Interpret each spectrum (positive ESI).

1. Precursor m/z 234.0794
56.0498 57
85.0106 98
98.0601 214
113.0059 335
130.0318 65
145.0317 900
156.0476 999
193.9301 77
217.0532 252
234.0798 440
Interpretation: Ion formula C9H16NO4S+; adduct and structure open. Class: Carboxylic acids and derivatives. (p = 0.99). RT 48 s.
Peaks:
56.0498 = C3H6N+
85.0106 = C4H5S+
98.0601 = C5H8NO+
113.0059 = C5H5OS+
130.0318 = C5H8NOS+
145.0317 = C6H9O2S+ loss of C3H7NO2
156.0476 = C7H10NOS+ loss of C2H6O3
217.0532 = C9H13O4S+ loss of NH3
234.0798 = C9H16NO4S+ precursor

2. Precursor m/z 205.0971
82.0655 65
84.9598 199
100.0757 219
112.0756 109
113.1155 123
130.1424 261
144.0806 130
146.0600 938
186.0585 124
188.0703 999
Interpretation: C11H13N2O2+; most likely C11H12N2O2 as [M+H]+. No structure assigned. (p = 0.91). RT 50 s.
Structure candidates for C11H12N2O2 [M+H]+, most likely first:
Tryptophan, NC(Cc1c[nH]c2ccccc12)C(=O)O 0.15
2-(1H-indol-3-ylmethylamino)acetic acid, O=C(O)CNCc1c[nH]c2ccccc12 0.09
not listed 0.76
Peaks:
82.0655 = C5H8N+
100.0757 = C5H10NO+
112.0756 = C6H10NO+ loss of C5H3NO
144.0806 = C10H10N+ loss of CH3NO2
146.0600 = C9H8NO+ loss of C2H5NO
188.0703 = C11H10NO2+ loss of NH3

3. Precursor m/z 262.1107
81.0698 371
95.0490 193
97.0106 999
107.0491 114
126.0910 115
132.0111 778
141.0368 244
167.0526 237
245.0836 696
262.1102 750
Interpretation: C11H20NO4S+; most likely C11H19NO4S as [M+H]+. No structure assigned. Class: Carboxylic acids and derivatives. (p = 0.81). RT 154 s.
Structure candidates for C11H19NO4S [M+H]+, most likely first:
COC(=O)CCCCCC1NC(C(=O)O)CS1 (in silico) 0.19
not listed 0.81
Peaks:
81.0698 = C6H9+
95.0490 = C6H7O+
97.0106 = C5H5S+
107.0491 = C7H7O+
126.0910 = C7H12NO+
132.0111 = C4H6NO2S+
141.0368 = C7H9OS+
167.0526 = C9H11OS+ loss of C2H9NO3
245.0836 = C11H17O4S+ loss of NH3
262.1102 = C11H20NO4S+ precursor

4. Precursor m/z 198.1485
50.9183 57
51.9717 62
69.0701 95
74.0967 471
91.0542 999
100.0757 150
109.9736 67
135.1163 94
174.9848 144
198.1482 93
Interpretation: Ion formula C11H20NO2+; adduct and structure open. (p = 0.99). RT 213 s.
Peaks:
69.0701 = C5H9+
74.0967 = C4H12N+
91.0542 = C7H7+
100.0757 = C5H10NO+ loss of C6H10O
135.1163 = C10H15+ loss of CH5NO2
198.1482 = C11H20NO2+ precursor

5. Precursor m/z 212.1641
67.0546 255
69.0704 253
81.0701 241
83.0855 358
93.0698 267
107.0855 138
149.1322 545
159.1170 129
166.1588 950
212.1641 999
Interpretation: Ion formula C12H22NO2+; adduct and structure open. (p = 1.00). RT 237 s.
Peaks:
67.0546 = C5H7+
69.0704 = C5H9+
81.0701 = C6H9+
83.0855 = C6H11+
93.0698 = C7H9+
107.0855 = C8H11+
149.1322 = C11H17+ loss of CH5NO2
159.1170 = C12H15+ loss of 2 H2O + NH3
166.1588 = C11H20N+ loss of CH2O2
212.1641 = C12H22NO2+ precursor

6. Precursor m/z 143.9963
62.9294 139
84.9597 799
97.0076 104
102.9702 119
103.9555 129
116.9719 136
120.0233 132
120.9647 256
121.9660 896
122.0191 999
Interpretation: Unassigned. RT 364 s.

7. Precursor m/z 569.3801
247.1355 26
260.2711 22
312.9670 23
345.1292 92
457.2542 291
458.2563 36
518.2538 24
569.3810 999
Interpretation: C33H54NaO6+; most likely C33H54O6 as [M+Na]+. No structure assigned. Class: Benzene and substituted derivatives. (p = 0.98). RT 608 s.
Structure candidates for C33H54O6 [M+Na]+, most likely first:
Tris(2-ethylhexyl)trimellitate, CCCCC(CC)COC(=O)c1ccc(C(=O)OCC(CC)CCCC)c(C(=O)OCC(CC)CCCC)c1 0.19
trioctyl benzene-1,2,4-tricarboxylate, CCCCCCCCOC(=O)c1ccc(C(=O)OCCCCCCCC)c(C(=O)OCCCCCCCC)c1 0.17
trioctan-2-yl benzene-1,2,4-tricarboxylate, CCCCCCC(C)OC(=O)c1ccc(C(=O)OC(C)CCCCCC)c(C(=O)OC(C)CCCCCC)c1 0.08
tris(6-methylheptyl) benzene-1,2,4-tricarboxylate, CC(C)CCCCCOC(=O)c1ccc(C(=O)OCCCCCC(C)C)c(C(=O)OCCCCCC(C)C)c1 0.07
not listed 0.49
Peaks:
345.1292 = C17H22NaO6+
457.2542 = C25H38NaO6+
569.3810 = C33H54NaO6+ precursor

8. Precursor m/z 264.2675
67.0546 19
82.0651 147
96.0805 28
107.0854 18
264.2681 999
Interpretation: Ion formula C18H34N+; adduct and structure open. (p = 0.99). RT 662 s.
Peaks:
67.0546 = C5H7+
82.0651 = C5H8N+
96.0805 = C6H10N+
107.0854 = C8H11+
264.2681 = C18H34N+ precursor

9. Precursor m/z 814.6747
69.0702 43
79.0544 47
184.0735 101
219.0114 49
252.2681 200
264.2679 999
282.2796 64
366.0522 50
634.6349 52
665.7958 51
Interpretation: Lipid HexCer 41:1;O3 (C47H91NO9, [M+H]+); chains and positions are not fixed. (p = 0.93). RT 704 s.
Peaks:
69.0702 = C5H9+
79.0544 = C6H7+
184.0735 = C9H12O4+•
252.2681 = C17H34N+
264.2679 = C18H34N+
282.2796 = C18H36NO+

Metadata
Organism: Mus musculus
Mass spectrometer: Q Exactive
Preparation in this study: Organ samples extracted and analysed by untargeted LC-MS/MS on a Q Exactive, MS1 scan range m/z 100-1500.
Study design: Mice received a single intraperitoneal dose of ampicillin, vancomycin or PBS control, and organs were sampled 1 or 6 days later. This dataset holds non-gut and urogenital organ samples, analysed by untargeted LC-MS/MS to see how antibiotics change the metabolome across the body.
This injection: sex: female
Data set: ABX 3D Mouse Plates 22-28
MassIVE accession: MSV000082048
